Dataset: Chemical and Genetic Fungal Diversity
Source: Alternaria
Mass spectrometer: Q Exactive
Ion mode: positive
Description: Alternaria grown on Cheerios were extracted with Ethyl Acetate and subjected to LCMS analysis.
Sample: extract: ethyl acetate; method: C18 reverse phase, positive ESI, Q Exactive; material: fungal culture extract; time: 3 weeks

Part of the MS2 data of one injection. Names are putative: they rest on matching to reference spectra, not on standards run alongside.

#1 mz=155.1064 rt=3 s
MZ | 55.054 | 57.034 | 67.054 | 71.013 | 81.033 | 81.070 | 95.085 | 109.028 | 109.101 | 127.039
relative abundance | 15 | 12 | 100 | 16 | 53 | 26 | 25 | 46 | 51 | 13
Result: Likely formula C9H14O2 ([M+H]+, ion C9H15O2+).
Peak assignments: 55.054 = C4H7+; 57.034 = C3H5O+ loss of C6H10O; 67.054 = C5H7+ loss of C4H8O2; 71.013 = C3H3O2+ loss of C6H12; 81.033 = C5H5O+ loss of C4H10O; 81.070 = C6H9+ loss of C3H6O2; 95.085 = C7H11+ loss of C2H4O2; 109.101 = C8H13+ loss of CH2O2

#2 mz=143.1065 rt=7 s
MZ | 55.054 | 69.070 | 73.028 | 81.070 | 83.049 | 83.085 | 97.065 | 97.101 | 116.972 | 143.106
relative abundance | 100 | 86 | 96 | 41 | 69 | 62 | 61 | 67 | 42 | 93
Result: Formula only (level 4): ion C8H15O2+; adduct uncertain.
Peak assignments: 55.054 = C4H7+ loss of C4H8O2; 69.070 = C5H9+ loss of C3H6O2; 73.028 = C3H5O2+ loss of C5H10; 81.070 = C6H9+ loss of C2H6O2; 83.049 = C5H7O+ loss of C3H8O; 83.085 = C6H11+ loss of C2H4O2; 97.065 = C6H9O+ loss of C2H6O; 97.101 = C7H13+ loss of CH2O2; 143.106 = precursor

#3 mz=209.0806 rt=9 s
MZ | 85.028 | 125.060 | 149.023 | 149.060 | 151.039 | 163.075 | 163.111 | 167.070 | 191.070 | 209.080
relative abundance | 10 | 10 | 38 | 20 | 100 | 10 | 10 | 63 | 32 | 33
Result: Composition C11H13O4+; not identified further. May be an in-source fragment.
Peak assignments: 85.028 = C4H5O2+; 125.060 = C7H9O2+ loss of C4H4O2; 149.023 = C8H5O3+ loss of C3H8O; 149.060 = C9H9O2+ loss of C2H4O2; 151.039 = C8H7O3+ loss of C3H6O; 163.075 = C10H11O2+ loss of CH2O2; 167.070 = C9H11O3+ loss of C2H2O; 191.070 = C11H11O3+ loss of H2O; 209.080 = precursor

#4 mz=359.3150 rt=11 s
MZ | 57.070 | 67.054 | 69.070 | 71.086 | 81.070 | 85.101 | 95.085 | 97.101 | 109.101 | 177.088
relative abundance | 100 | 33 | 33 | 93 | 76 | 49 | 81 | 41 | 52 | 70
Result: [M+H]+ of C21H42O4. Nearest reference: MG 18:0; the fit is partial.
Peak assignments: 57.070 = C4H9+; 67.054 = C5H7+; 69.070 = C5H9+; 71.086 = C5H11+; 81.070 = C6H9+; 85.101 = C6H13+; 95.085 = C7H11+; 97.101 = C7H13+; 109.101 = C8H13+

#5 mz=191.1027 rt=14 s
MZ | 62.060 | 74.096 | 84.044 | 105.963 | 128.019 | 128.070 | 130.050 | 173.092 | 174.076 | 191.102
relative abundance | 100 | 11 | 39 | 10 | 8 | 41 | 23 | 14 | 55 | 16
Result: Likely formula C7H14N2O4 ([M+H]+, ion C7H15N2O4+).
Peak assignments: 62.060 = C2H8NO+; 74.096 = C4H12N+; 84.044 = C4H6NO+; 128.070 = C6H10NO2+ loss of CH5NO2; 130.050 = C5H8NO3+ loss of C2H7NO; 173.092 = C7H13N2O3+ loss of H2O; 174.076 = C7H12NO4+ loss of NH3; 191.102 = precursor
Structure candidates for C7H14N2O4 [M+H]+, most likely first: n5-(2-hydroxyethyl)-l-glutamine, NC(CCC(=O)NCCO)C(=O)O 23%; 2-amino-5-(2-aminoethoxy)-5-oxopentanoic acid, NCCOC(=O)CCC(N)C(=O)O 9%; not listed 68%

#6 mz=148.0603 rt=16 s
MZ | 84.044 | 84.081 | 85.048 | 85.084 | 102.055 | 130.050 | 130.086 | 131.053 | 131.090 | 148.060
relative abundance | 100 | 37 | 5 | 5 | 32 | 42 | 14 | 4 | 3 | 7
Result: Putatively glutamic acid (C5H9NO4, [M+H]+): NC(CCC(=O)O)C(=O)O.
Peak assignments: 84.044 = C4H6NO+ loss of CH2O2 + H2O; 102.055 = C4H8NO2+ loss of CH2O2; 130.050 = C5H8NO3+ loss of H2O; 148.060 = precursor

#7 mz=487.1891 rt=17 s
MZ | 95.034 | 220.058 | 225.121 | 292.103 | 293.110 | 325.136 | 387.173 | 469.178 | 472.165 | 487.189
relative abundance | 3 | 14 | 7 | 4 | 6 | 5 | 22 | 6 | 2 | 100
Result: Likely formula C19H32N2O11 ([M+Na]+, ion C19H32N2NaO11+).
Peak assignments: 95.034 = C2H7O4+; 220.058 = C9H11NNaO4+; 225.121 = C9H18N2NaO3+; 292.103 = C11H18NO8+; 293.110 = C12H18N2NaO5+; 325.136 = C13H22N2NaO6+; 387.173 = C15H28N2NaO8+; 469.178 = C19H30N2NaO10+ loss of H2O; 472.165 = C18H29N2NaO11+•; 487.189 = precursor

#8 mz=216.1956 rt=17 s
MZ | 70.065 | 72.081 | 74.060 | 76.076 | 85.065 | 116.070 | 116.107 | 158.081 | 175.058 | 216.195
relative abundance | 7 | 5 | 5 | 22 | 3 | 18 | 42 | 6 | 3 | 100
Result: Likely formula C12H25NO2 ([M+H]+, ion C12H26NO2+).
Peak assignments: 70.065 = C4H8N+; 72.081 = C4H10N+; 74.060 = C3H8NO+; 76.076 = C3H10NO+; 85.065 = C5H9O+; 116.070 = C5H10NO2+; 116.107 = C6H14NO+; 216.195 = precursor
Structure candidates for C12H25NO2 [M+H]+, most likely first: 1-(2-hydroxypropyl)-2,2,6,6-tetramethylpiperidin-4-ol, CC(O)CN1C(C)(C)CC(O)CC1(C)C 11%; 1-(3-hydroxypropyl)-2,2,6,6-tetramethylpiperidin-4-ol, CC1(C)CC(O)CC(C)(C)N1CCCO (in silico) 8%; not listed 81%

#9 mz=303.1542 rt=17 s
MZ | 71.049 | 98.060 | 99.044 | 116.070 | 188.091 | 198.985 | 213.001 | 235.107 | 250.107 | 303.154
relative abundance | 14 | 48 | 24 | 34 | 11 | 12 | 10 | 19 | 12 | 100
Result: Tentative composition C13H23N2O6+.
Peak assignments: 71.049 = C4H7O+; 98.060 = C5H8NO+; 99.044 = C5H7O2+; 116.070 = C5H10NO2+; 188.091 = C8H14NO4+; 235.107 = C12H15N2O3+ loss of CH8O3; 250.107 = C13H16NO4+ loss of 2 H2O + NH3; 303.154 = precursor

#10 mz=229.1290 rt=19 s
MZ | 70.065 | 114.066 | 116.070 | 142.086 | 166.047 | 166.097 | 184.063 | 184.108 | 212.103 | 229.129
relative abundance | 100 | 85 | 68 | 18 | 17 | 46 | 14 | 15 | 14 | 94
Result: Likely formula C9H16N4O3 ([M+H]+, ion C9H17N4O3+). Class: Carboxylic acids and derivatives.
Peak assignments: 70.065 = C4H8N+; 114.066 = C4H8N3O+; 116.070 = C5H10NO2+; 142.086 = C7H12NO2+ loss of C2H5N3O; 166.097 = C8H12N3O+ loss of CH5NO2; 184.108 = C8H14N3O2+ loss of CH3NO; 212.103 = C9H14N3O3+ loss of NH3; 229.129 = precursor
Structure candidates for C9H16N4O3 [M+H]+, most likely first: CC1NC(=NCCCC(N)C(=O)O)N=C1O 35%; CC1C(=O)NC(=N)N1CCCC(N)C(=O)O 6%; not listed 59%

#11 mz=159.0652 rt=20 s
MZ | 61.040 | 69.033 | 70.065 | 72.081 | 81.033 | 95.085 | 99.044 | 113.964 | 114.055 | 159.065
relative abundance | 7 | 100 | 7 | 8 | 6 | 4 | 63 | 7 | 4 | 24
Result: Composition C7H11O4+; not identified further.
Peak assignments: 69.033 = C4H5O+ loss of C3H6O3; 81.033 = C5H5O+ loss of C2H6O3; 99.044 = C5H7O2+ loss of C2H4O2; 159.065 = precursor

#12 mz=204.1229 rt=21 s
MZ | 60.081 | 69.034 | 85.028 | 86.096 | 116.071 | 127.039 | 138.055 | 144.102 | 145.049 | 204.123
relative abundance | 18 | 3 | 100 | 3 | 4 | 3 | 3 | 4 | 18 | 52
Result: Composition C9H18NO4+; not identified further.
Peak assignments: 60.081 = C3H10N+; 85.028 = C4H5O2+; 116.071 = C5H10NO2+ loss of C4H8O2; 145.049 = C6H9O4+ loss of C3H9N; 204.123 = precursor
